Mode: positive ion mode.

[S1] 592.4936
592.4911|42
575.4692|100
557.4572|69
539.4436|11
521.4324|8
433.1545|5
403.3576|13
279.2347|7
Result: C36H66NO5+; most likely C36H62O5 as [M+NH4]+. No structure assigned. Elutes at 2.9 min.
Assigned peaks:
- 403.3576: C27H47O2+
- 521.4324: C36H57O2+ loss of H9NO3
- 539.4436: C36H59O3+ loss of 2 H2O + NH3
- 557.4572: C36H61O4+ loss of H2O + NH3
- 575.4692: C36H63O5+ loss of NH3
- 592.4911: C36H66NO5+ (precursor)

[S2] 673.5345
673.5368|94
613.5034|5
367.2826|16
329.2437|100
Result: Unknown. Elutes at 3.2 min.

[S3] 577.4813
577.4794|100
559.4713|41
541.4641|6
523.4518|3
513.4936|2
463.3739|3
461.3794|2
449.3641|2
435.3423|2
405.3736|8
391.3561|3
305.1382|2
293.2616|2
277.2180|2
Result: Ion formula probably C36H65O5+. Elutes at 3.2 min.
Assigned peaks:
- 391.3561: C26H47O2+
- 405.3736: C27H49O2+
- 449.3641: C28H49O4+
- 461.3794: C33H49O+
- 523.4518: C36H59O2+ loss of 3 H2O
- 541.4641: C36H61O3+ loss of 2 H2O
- 559.4713: C36H63O4+ loss of H2O
- 577.4794: C36H65O5+ (precursor)

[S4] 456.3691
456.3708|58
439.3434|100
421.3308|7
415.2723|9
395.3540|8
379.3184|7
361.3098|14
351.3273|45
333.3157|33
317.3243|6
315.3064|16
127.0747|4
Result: C26H50NO5+; most likely C26H46O5 as [M+NH4]+. No structure assigned. Elutes at 4.0 min.
Candidates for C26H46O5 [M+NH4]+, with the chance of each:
- CCCCCCCCCCCCCCCCCC=C1CC(CO)(COC(C)=O)OC1=O (0.46)
- none of these (0.54)
Assigned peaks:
- 127.0747: C7H11O2+
- 315.3064: C23H39+
- 333.3157: C23H41O+
- 351.3273: C23H43O2+
- 361.3098: C24H41O2+ loss of C2H9NO3
- 395.3540: C25H47O3+ loss of CH3NO2
- 421.3308: C26H45O4+ loss of H2O + NH3
- 439.3434: C26H47O5+ loss of NH3
- 456.3708: C26H50NO5+ (precursor)

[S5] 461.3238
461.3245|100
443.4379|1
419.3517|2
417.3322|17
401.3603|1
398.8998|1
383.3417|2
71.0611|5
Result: C26H46NaO5+; most likely C26H46O5 as [M+Na]+. No structure assigned. This ion alone may not settle the call. Elutes at 4.0 min.
Assigned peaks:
- 417.3322: C25H46NaO3+ loss of CO2
- 461.3245: C26H46NaO5+ (precursor)

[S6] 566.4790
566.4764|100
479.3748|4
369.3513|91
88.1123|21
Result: Not annotated. Elutes at 4.1 min.

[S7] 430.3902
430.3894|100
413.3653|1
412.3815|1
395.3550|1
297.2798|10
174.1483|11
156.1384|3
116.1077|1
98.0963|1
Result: Composition C25H52NO4+; not identified further. Class: Fatty Acyls. Elutes at 4.3 min.
Assigned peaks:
- 98.0963: C6H12N+
- 116.1077: C6H14NO+
- 156.1384: C9H18NO+
- 174.1483: C9H20NO2+
- 297.2798: C19H37O2+
- 430.3894: C25H52NO4+ (precursor)

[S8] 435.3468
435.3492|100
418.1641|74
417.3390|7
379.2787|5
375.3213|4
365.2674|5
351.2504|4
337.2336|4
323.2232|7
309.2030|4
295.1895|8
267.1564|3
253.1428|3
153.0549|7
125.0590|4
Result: Unknown. Elutes at 4.5 min.

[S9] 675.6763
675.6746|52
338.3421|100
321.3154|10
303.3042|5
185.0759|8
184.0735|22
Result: Composition C44H87N2O2+; not identified further. Elutes at 4.5 min.
Assigned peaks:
- 303.3042: C22H39+
- 321.3154: C22H41O+
- 338.3421: C22H44NO+
- 675.6746: C44H87N2O2+ (precursor)

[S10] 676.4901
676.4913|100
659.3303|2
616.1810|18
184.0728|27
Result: phosphatidylcholine; PC 28:1; C36H70NO8P; [M+H]+. Elutes at 4.7 min.
Assigned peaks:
- 184.0728: C5H15NO4P+
- 676.4913: C36H71NO8P+ (precursor)

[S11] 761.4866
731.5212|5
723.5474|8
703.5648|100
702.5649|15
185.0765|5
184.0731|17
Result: No confident match or formula. Elutes at 5.3 min.

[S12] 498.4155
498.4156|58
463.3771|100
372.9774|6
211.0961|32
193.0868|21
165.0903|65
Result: C29H56NO5+; most likely C29H52O5 as [M+NH4]+. No structure assigned. Elutes at 5.5 min.
Assigned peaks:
- 165.0903: C10H13O2+
- 193.0868: C11H13O3+
- 211.0961: C11H15O4+
- 463.3771: C29H51O4+ loss of H2O + NH3
- 498.4156: C29H56NO5+ (precursor)

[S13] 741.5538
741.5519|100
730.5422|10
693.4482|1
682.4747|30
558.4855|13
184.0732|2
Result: C39H79N2NaO7P+; most likely C39H79N2O7P as [M+Na]+. No structure assigned. Class: Sphingolipids. Elutes at 5.6 min.
Assigned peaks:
- 682.4747: C36H70NNaO7P+ loss of C3H9N
- 741.5519: C39H79N2NaO7P+ (precursor)

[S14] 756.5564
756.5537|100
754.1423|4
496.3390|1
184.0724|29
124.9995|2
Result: [M+H]+ of PC 34:3, C42H78NO8P (rule-based lipid annotation). Elutes at 6.0 min.
Assigned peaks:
- 124.9995: C2H6O4P+
- 184.0724: C5H15NO4P+
- 496.3390: C24H51NO7P+
- 756.5537: C42H79NO8P+ (precursor)

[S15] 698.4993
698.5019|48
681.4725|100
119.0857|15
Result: Ion formula probably C42H68NO7+. Elutes at 6.1 min.
Assigned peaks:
- 119.0857: C9H11+
- 681.4725: C42H65O7+ loss of NH3
- 698.5019: C42H68NO7+ (precursor)

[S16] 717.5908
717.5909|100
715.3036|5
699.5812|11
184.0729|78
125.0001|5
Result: Lipid: SM 35:1;O2 (C40H81N2O6P, [M+H]+). Only the total of carbons and double bonds is known. Elutes at 6.2 min.
Assigned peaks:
- 125.0001: C2H6O4P+
- 184.0729: C5H15NO4P+
- 699.5812: C40H80N2O5P+ loss of H2O
- 717.5909: C40H82N2O6P+ (precursor)

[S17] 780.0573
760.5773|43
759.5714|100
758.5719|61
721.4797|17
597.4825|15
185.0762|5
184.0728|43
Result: No confident match or formula. Elutes at 6.2 min.

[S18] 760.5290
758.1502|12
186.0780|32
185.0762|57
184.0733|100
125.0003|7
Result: Level 3: PC O-36:8 | C44H74NO7P | [M+H]+. Elutes at 6.3 min.
Assigned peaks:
- 125.0003: C2H6O4P+
- 184.0733: C5H15NO4P+

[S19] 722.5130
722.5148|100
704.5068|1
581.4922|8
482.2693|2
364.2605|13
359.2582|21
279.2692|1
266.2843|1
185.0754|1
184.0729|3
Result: Composition C41H73NO7P+; not identified further. Class: Glycerophospholipids. Elutes at 6.3 min.
Assigned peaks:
- 184.0729: C5H15NO4P+
- 266.2843: C18H36N+
- 279.2692: C19H35O+
- 359.2582: C23H35O3+
- 364.2605: C18H39NO4P+
- 482.2693: C25H41NO6P+
- 581.4922: C39H65O3+
- 722.5148: C41H73NO7P+ (precursor)

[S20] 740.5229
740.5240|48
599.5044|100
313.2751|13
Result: Composition C41H75NO8P+; not identified further. Class: Glycerophospholipids. Elutes at 6.4 min.
Assigned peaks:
- 313.2751: C19H37O3+
- 599.5044: C39H67O4+
- 740.5240: C41H75NO8P+ (precursor)

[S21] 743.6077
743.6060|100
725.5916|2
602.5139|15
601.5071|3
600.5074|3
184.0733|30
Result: SM 37:2;O2, C42H83N2O6P, [M+H]+; sphingomyelin by its class-specific fragments. Elutes at 6.4 min.
Assigned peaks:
- 184.0733: C5H15NO4P+
- 601.5071: C34H70N2O4P+
- 725.5916: C42H82N2O5P+ loss of H2O
- 743.6060: C42H84N2O6P+ (precursor)

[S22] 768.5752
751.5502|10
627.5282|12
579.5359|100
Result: [M+NH4]+ of PG 34:0, C40H79O10P (rule-based lipid annotation). Elutes at 6.4 min.
Assigned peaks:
- 579.5359: C37H71O4+
- 751.5502: C40H80O10P+ loss of NH3

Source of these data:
Species: Homo sapiens
Method: reversed-phase LC-MS positive mode QTOF
Neuropathy: absent
Material: plasma
Clinical group: diabetic
Study: Metabolomics Workbench ST000743 - GNPS - Metabolomics of bariatric weight loss
Accession: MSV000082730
